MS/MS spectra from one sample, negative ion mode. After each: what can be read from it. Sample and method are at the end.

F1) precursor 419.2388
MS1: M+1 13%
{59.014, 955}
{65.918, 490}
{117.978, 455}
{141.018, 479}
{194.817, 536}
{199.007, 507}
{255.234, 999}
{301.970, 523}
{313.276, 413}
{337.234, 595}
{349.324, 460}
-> Unassigned. Retention 25.0 min. Energy setting: 30.

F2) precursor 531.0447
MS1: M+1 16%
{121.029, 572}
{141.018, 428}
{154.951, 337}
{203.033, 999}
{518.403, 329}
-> Not annotated. Retention 24.9 min. Energy setting: 30.

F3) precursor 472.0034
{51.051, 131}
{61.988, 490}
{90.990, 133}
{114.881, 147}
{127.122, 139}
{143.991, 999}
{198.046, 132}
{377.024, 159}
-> Unknown. Retention 24.8 min. Energy setting: 30.

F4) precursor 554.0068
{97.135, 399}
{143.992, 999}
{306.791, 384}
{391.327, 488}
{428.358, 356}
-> Not annotated. Retention 24.7 min. Energy setting: 30.

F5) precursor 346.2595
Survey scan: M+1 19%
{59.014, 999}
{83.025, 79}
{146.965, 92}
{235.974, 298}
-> Composition C18H36NO5-; not identified further. Retention 24.8 min. Energy setting: 30.
Annotated peaks: 59.014 = C2H3O2-
Ranked candidates for C16H33NO3 [M+CH3COO]-: Lauryl diethanolamide, CCCCCCCCCCCC(=O)N(CCO)CCO: 0.28 | N-[2-(2-hydroxyethoxy)ethyl]dodecanamide, CCCCCCCCCCCC(=O)NCCOCCO: 0.04 | other: 0.68

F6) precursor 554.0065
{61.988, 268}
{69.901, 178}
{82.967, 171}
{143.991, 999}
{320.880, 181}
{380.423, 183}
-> Not annotated. Retention 24.9 min. Energy setting: 30.

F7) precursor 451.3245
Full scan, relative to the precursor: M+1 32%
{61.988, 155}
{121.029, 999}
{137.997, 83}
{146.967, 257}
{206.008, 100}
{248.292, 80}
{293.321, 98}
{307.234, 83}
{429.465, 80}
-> Unassigned. Retention 25.0 min. Energy setting: 30.

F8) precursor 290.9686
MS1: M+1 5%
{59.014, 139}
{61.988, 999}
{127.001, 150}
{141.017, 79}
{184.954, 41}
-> Unassigned. Retention 25.0 min. Energy setting: 30.

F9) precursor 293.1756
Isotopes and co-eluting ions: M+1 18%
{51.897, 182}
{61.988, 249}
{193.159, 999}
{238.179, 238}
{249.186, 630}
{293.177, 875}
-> Composition C17H25O4-; not identified further. Retention 24.9 min. Energy setting: 30.
Annotated peaks: 193.159 = C13H21O- | 249.186 = C16H25O2- | 293.177 = C17H25O4- (precursor)

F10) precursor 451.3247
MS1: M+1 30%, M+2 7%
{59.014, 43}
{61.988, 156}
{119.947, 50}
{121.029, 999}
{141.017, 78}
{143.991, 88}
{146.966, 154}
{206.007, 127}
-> Not annotated. Retention 24.8 min. Energy setting: 30.

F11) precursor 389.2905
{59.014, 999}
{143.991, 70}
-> Composition C21H41O6-; not identified further. Retention 24.8 min. Energy setting: 30.
Annotated peaks: 59.014 = C2H3O2-

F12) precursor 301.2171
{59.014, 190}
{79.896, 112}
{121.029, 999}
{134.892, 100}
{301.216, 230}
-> Composition C20H29O2-; not identified further. Retention 24.7 min. Energy setting: 30.
Annotated peaks: 59.014 = C2H3O2- | 121.029 = C7H5O2- | 301.216 = C20H29O2- (precursor)

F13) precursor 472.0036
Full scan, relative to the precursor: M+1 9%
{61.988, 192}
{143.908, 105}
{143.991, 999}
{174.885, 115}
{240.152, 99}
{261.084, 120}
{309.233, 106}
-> No annotation. Retention 24.9 min. Energy setting: 30.

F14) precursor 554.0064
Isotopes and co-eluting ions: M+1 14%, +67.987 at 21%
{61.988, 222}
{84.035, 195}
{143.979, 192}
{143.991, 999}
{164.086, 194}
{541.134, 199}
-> No confident match or formula. Retention 25.0 min. Energy setting: 30.

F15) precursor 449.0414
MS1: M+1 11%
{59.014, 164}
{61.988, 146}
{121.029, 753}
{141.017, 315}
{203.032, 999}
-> No confident match or formula. Retention 24.7 min. Energy setting: 30.

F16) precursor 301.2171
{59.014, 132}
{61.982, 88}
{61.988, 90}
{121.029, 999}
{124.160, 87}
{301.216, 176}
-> Ion C20H29O2-, likely [M-H]- of C20H30O2; structure open. Retention 24.8 min. Energy setting: 30.
Annotated peaks: 59.014 = C2H3O2- | 121.029 = C7H5O2- | 301.216 = C20H29O2- (precursor)

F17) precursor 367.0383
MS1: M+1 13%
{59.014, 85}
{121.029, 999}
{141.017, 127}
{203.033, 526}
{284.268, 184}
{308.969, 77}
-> Unassigned. Retention 24.8 min. Energy setting: 30.

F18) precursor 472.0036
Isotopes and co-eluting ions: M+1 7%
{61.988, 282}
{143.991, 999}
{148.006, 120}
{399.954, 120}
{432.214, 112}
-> No annotation. Retention 25.0 min. Energy setting: 30.

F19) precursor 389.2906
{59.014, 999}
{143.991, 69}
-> Composition C21H41O6-; not identified further. Retention 24.7 min. Energy setting: 30.
Annotated peaks: 59.014 = C2H3O2-

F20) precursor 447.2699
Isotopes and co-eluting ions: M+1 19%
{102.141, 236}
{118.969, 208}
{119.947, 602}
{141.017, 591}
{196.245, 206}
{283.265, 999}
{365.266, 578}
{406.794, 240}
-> Not annotated. Retention 24.7 min. Energy setting: 30.

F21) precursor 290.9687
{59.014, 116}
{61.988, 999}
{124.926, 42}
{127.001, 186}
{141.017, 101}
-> No annotation. Retention 24.9 min. Energy setting: 30.

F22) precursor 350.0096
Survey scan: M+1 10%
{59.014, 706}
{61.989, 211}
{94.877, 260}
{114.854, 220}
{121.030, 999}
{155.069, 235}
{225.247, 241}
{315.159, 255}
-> Unknown. Retention 24.8 min. Energy setting: 30.

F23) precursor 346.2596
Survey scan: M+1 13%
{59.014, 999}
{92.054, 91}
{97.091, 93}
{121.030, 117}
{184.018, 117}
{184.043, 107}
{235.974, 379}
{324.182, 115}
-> Composition C18H36NO5-; not identified further. Retention 24.9 min. Energy setting: 30.
Annotated peaks: 59.014 = C2H3O2- | 121.030 = C7H5O2-
Ranked candidates for C16H33NO3 [M+CH3COO]-: Lauryl diethanolamide, CCCCCCCCCCCC(=O)N(CCO)CCO: 0.28 | N-[2-(2-hydroxyethoxy)ethyl]dodecanamide, CCCCCCCCCCCC(=O)NCCOCCO: 0.04 | other: 0.68

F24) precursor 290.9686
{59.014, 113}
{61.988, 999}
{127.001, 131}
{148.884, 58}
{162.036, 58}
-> Not annotated. Retention 24.8 min. Energy setting: 30.

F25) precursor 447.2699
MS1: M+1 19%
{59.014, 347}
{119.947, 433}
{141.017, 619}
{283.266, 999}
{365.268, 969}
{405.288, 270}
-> Unassigned. Retention 24.7 min. Energy setting: 30.

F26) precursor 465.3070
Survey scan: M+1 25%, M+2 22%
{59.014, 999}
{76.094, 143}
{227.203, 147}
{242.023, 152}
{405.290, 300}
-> No annotation. Retention 24.6 min. Energy setting: 30.

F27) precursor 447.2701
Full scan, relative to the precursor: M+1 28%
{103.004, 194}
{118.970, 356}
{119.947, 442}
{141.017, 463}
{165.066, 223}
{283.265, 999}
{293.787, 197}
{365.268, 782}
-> Unassigned. Retention 24.9 min. Energy setting: 30.

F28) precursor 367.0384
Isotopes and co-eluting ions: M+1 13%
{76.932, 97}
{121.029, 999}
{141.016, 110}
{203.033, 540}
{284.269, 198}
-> Unknown. Retention 25.0 min. Energy setting: 30.

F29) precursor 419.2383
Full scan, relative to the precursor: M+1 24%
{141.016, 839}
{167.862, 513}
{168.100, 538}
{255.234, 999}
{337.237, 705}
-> Unassigned. Retention 24.7 min. Energy setting: 30.

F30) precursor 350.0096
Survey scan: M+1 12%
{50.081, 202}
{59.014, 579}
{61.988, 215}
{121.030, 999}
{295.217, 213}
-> Unassigned. Retention 25.0 min. Energy setting: 30.

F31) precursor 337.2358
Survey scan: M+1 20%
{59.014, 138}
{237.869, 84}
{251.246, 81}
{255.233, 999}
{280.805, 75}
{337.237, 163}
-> Unassigned. Retention 24.7 min. Energy setting: 30.

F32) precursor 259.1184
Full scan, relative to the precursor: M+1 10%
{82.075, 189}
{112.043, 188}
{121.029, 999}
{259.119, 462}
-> Composition C12H19O6-; not identified further. Retention 24.9 min. Energy setting: 30.
Annotated peaks: 121.029 = C7H5O2- | 259.119 = C12H19O6- (precursor)

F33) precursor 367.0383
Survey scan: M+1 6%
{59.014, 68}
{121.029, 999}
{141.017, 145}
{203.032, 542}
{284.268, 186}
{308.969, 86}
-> No annotation. Retention 24.7 min. Energy setting: 30.

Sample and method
Source: Caenorhabditis elegans
Mass spectrometer: Thermo Orbitrap ID-X Tribrid
Medium: NGM plates with OP50, 51 mM NaCl
Genotype: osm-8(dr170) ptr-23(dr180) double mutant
Method: negative mode lipidomics, C18
Material: whole worms (day 1 adults)
Time: day 1 adult
Sample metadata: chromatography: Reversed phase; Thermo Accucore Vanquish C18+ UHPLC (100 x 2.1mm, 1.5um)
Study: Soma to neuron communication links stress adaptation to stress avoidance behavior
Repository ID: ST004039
